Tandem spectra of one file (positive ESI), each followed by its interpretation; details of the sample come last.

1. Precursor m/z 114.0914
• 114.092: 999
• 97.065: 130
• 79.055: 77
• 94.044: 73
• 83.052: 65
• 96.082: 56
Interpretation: Ion C6H12NO+, likely [M+H]+ of C6H11NO; structure open. Retention time: 0.8 min.
Possible structures for C6H11NO [M+H]+ (probability): 0.26 Caprolactam, OC1=NCCCCC1; 0.04 Cyclohexanone oxime, ON=C1CCCCC1; 0.70 something else
Peak assignments: 79.055 = C6H7+ (loss of H2O + NH3); 96.082 = C6H10N+ (loss of H2O); 97.065 = C6H9O+ (loss of NH3); 114.092 = precursor

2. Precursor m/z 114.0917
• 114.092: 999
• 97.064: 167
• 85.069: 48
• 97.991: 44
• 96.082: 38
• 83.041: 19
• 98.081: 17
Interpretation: The ion is C6H12NO+. Retention time: 1.4 min.
Peak assignments: 96.082 = C6H10N+ (loss of H2O); 97.064 = C6H9O+ (loss of NH3); 114.092 = precursor

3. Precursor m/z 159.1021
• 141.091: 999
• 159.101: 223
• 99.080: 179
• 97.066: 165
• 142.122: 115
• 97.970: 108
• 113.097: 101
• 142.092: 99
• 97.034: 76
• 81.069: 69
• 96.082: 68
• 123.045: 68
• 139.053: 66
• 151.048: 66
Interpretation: The ion is C8H15O3+. Retention time: 1.9 min.
Peak assignments: 97.066 = C6H9O+ (loss of C2H6O2); 99.080 = C6H11O+ (loss of C2H4O2); 113.097 = C7H13O+ (loss of CH2O2); 141.091 = C8H13O2+ (loss of H2O); 159.101 = precursor

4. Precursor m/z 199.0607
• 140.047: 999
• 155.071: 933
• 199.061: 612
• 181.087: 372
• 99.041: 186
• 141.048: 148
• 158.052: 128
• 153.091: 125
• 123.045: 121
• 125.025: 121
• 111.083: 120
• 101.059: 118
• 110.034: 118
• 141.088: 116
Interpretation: The ion is C9H11O5+. Retention time: 1.9 min.
Possible structures for C9H10O5 [M+H]+ (probability): 0.24 Syringic acid, COc1cc(C(=O)O)cc(OC)c1O; 0.17 3-Hydroxy-4,5-dimethoxybenzoic acid, COc1cc(C(=O)O)cc(O)c1OC; 0.59 something else
Peak assignments: 101.059 = C5H9O2+ (loss of C4H2O3); 123.045 = C7H7O2+ (loss of C2H4O3); 140.047 = C7H8O3+•; 155.071 = C8H11O3+ (loss of CO2); 199.061 = precursor

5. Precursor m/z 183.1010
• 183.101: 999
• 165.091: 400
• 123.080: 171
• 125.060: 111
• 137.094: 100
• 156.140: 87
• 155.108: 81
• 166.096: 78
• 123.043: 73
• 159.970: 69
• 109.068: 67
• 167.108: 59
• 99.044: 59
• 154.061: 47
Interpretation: The ion is C10H15O3+. Retention time: 2.1 min.
Peak assignments: 99.044 = C5H7O2+ (loss of C5H8O); 123.043 = C7H7O2+ (loss of C3H8O); 123.080 = C8H11O+ (loss of C2H4O2); 125.060 = C7H9O2+ (loss of C3H6O); 165.091 = C10H13O2+ (loss of H2O); 183.101 = precursor

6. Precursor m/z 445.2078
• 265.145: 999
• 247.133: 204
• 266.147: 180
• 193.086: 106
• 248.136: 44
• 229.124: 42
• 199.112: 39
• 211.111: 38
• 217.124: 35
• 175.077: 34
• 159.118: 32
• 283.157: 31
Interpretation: Level 3: C21H32O10 | [M+H]+ | CC(C=CC1(O)C2(C)COC1(C)CC(OC1OC(CO)C(O)C(O)C1O)C2)=CC(=O)O or isomer. Retention time: 2.8 min.
Peak assignments: 193.086 = C11H13O3+; 199.112 = C14H15O+; 211.111 = C15H15O+; 217.124 = C14H17O2+; 229.124 = C15H17O2+; 247.133 = C15H19O3+; 265.145 = C15H21O4+

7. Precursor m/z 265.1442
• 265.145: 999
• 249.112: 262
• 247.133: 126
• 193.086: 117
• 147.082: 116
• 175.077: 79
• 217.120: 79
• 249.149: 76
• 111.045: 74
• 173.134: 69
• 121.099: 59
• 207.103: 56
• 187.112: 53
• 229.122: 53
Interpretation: The ion is C15H21O4+. Retention time: 2.9 min.
Peak assignments: 111.045 = C6H7O2+; 147.082 = C10H11O+; 187.112 = C13H15O+ (loss of C2H6O3); 193.086 = C11H13O3+ (loss of C4H8O); 229.122 = C15H17O2+ (loss of 2 H2O); 247.133 = C15H19O3+ (loss of H2O); 249.112 = C14H17O4+ (loss of CH4); 265.145 = precursor

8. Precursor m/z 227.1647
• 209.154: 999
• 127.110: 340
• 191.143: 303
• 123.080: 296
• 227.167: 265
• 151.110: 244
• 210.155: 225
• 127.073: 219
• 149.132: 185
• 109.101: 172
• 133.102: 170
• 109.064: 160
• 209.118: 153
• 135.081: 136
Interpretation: Ion C13H23O3+, likely [M+H]+ of C13H22O3; structure open. Retention time: 3.0 min.
Peak assignments: 109.064 = C7H9O+; 109.101 = C8H13+; 123.080 = C8H11O+; 133.102 = C10H13+ (loss of C3H10O3); 149.132 = C11H17+ (loss of C2H6O3); 191.143 = C13H19O+ (loss of 2 H2O); 209.154 = C13H21O2+ (loss of H2O); 227.167 = precursor

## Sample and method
Listed for the study as a whole: Homo sapiens, environmental samples
Instrument: maXis
Study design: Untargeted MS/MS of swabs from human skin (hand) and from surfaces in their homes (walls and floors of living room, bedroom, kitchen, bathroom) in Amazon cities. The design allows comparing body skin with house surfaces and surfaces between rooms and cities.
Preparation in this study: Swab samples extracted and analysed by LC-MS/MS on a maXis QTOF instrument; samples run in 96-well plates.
This injection: material: house wall surface
Dataset: Amazon skin and environmental samples
Keywords: Amazon, skin, environment
MassIVE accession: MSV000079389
